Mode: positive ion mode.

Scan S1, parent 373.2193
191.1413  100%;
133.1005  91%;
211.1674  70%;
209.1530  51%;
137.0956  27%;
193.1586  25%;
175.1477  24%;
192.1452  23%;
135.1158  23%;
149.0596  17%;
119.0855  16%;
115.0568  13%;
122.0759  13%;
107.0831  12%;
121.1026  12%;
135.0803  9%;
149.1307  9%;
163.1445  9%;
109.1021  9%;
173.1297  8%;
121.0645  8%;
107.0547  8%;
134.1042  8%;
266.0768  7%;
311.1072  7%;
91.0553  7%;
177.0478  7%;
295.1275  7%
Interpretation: C19H33O7+; most likely C19H32O7 as [M+H]+. No structure assigned. Confidence 0.95. Elutes at 2.9 min.
Assigned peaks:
  211.1674 C13H23O2+
  209.1530 C13H21O2+
  193.1586 C13H21O+
  191.1413 C13H19O+
  175.1477 C13H19+
  173.1297 C13H17+
  149.1307 C11H17+
  149.0596 C9H9O2+
  137.0956 C9H13O+
  135.1158 C10H15+
  135.0803 C9H11O+
  133.1005 C10H13+
  121.0645 C8H9O+
  119.0855 C9H11+
  109.1021 C8H13+
  107.0831 C8H11+
  91.0553 C7H7+

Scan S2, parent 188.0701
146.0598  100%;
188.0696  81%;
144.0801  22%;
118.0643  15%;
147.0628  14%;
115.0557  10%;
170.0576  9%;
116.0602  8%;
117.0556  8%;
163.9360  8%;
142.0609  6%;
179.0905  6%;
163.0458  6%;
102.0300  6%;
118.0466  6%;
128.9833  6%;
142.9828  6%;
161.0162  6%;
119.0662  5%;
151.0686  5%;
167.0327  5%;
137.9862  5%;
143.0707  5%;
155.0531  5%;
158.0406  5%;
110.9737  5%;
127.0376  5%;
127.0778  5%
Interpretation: The ion is C11H10NO2+. Confidence 0.99. Elutes at 1.1 min.
Assigned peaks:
  188.0696 C11H10NO2+ precursor
  170.0576 C11H8NO+
  146.0598 C9H8NO+
  144.0801 C10H10N+
  118.0643 C8H8N+

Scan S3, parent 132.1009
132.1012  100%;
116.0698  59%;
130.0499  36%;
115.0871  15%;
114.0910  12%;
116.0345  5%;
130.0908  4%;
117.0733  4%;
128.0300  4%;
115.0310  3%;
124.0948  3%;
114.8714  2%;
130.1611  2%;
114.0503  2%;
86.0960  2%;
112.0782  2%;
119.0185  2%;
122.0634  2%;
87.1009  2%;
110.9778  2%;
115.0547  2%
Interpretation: The ion is C6H14NO2+. Confidence 0.96. Elutes at 0.3 min.
Ranked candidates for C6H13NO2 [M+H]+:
  Leucine, CC(C)CC(N)C(=O)O (0.19)
  Isoleucine, CCC(C)C(N)C(=O)O (0.10)
  other (0.71)
Assigned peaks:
  132.1012 C6H14NO2+ precursor
  116.0698 C5H10NO2+
  114.0910 C6H12NO+

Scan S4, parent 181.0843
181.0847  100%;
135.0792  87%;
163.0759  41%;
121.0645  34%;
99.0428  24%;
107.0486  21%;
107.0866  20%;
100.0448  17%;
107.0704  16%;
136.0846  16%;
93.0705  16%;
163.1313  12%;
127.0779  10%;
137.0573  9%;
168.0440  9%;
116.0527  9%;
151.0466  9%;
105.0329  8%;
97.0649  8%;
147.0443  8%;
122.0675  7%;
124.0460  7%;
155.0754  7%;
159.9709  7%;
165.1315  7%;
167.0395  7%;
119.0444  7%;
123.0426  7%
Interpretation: The ion is C10H13O3+. Confidence 0.98. Elutes at 3.8 min.
Ranked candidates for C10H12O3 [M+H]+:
  Ethyl (R)-(-)-mandelate, CCOC(=O)C(O)c1ccccc1 (0.10)
  6-methyl-2-oxaspiro[4.5]dec-6-ene-1,8-dione, CC1=CC(=O)CCC12CCOC2=O (0.08)
  other (0.82)
Assigned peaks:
  181.0847 C10H13O3+ precursor
  163.0759 C10H11O2+
  147.0443 C9H7O2+
  137.0573 C8H9O2+
  135.0792 C9H11O+
  123.0426 C7H7O2+
  121.0645 C8H9O+
  107.0866 C8H11+
  107.0486 C7H7O+
  105.0329 C7H5O+
  99.0428 C5H7O2+
  97.0649 C6H9O+
  93.0705 C7H9+

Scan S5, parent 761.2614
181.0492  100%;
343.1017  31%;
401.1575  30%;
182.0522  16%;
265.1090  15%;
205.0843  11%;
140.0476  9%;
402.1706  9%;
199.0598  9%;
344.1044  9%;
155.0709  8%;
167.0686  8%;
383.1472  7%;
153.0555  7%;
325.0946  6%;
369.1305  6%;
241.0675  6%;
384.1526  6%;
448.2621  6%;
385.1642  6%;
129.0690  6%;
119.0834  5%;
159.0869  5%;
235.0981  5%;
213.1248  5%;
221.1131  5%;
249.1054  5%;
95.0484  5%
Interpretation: C37H45O17+; most likely C37H44O17 as [M+H]+. No structure assigned. Likely class: Lignan glycosides. Confidence 0.91. Elutes at 3.5 min.
Ranked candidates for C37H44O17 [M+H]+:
  COc1cc(C(=O)OCC2OC(Oc3c(OC)cc(C4OCC5C(c6cc(OC)c(O)c(OC)c6)OCC45)cc3OC)C(O)C(O)C2O)cc(OC)c1O (in silico) (0.21)
  other (0.79)
Assigned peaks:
  401.1575 C22H25O7+
  383.1472 C22H23O6+
  369.1305 C21H21O6+
  343.1017 C15H19O9+
  241.0675 C11H13O6+
  213.1248 C15H17O+
  205.0843 C12H13O3+
  199.0598 C9H11O5+
  181.0492 C9H9O4+
  167.0686 C9H11O3+
  155.0709 C8H11O3+
  153.0555 C8H9O3+
  129.0690 C10H9+
  119.0834 C9H11+
  95.0484 C6H7O+

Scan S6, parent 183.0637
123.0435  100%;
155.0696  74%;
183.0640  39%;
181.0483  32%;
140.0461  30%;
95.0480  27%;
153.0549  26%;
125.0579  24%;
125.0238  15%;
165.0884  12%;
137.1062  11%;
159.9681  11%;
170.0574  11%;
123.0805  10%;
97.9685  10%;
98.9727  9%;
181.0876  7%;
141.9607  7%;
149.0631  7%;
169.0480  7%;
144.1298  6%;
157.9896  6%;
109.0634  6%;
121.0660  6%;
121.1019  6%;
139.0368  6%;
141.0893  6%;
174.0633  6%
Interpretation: The ion is C9H11O4+. Confidence 0.99. Elutes at 2.5 min.
Ranked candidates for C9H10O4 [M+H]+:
  Syringaldehyde, COc1cc(C=O)cc(OC)c1O (0.25)
  methyl 5-formyl-4,5-dihydrooxepine-2-carboxylate, COC(=O)C1=CCC(C=O)C=CO1 (0.06)
  2-hydroxy-4,6-dimethoxybenzaldehyde, COc1cc(O)c(C=O)c(OC)c1 (0.06)
  other (0.63)
Assigned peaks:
  183.0640 C9H11O4+ precursor
  169.0480 C8H9O4+
  155.0696 C8H11O3+
  153.0549 C8H9O3+
  139.0368 C7H7O3+
  125.0579 C7H9O2+
  125.0238 C6H5O3+
  123.0435 C7H7O2+
  121.0660 C8H9O+
  109.0634 C7H9O+
  95.0480 C6H7O+

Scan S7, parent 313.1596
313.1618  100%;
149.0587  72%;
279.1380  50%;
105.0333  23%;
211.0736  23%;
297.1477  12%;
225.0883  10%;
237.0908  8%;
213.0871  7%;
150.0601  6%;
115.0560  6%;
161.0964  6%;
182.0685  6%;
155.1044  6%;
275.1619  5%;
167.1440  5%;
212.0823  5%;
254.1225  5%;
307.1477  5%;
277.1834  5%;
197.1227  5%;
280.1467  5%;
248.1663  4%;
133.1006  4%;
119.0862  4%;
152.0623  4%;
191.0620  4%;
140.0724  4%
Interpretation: C14H26NaO6+; most likely C14H26O6 as [M+Na]+. No structure assigned. Likely class: Fatty Acyls. This ion alone may not settle the call. Confidence 0.90. Elutes at 3.4 min.
Assigned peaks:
  313.1618 C14H26NaO6+ precursor
  167.1440 C11H19O+
  161.0964 C11H13O+
  149.0587 C9H9O2+
  133.1006 C10H13+
  119.0862 C9H11+
  105.0333 C7H5O+

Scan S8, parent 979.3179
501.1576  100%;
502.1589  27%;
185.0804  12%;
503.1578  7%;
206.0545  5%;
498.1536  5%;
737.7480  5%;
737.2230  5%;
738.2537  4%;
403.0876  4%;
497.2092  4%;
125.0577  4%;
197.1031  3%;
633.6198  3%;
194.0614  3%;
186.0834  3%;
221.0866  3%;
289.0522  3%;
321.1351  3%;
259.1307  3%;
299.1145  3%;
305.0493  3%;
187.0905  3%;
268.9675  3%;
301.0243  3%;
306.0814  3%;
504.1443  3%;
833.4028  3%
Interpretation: The ion is C40H60NaO26+. Confidence 0.97. Elutes at 2.3 min.
Ranked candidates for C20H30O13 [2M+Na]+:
  Kelampayoside A, COc1cc(OC2OC(COC3OCC(O)(CO)C3O)C(O)C(O)C2O)cc(OC)c1OC (0.19)
  other (0.81)
Assigned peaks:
  185.0804 C9H13O4+

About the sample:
Sample origin: Homo sapiens
Mass spectrometer: maXis
Material: skin swab
Title: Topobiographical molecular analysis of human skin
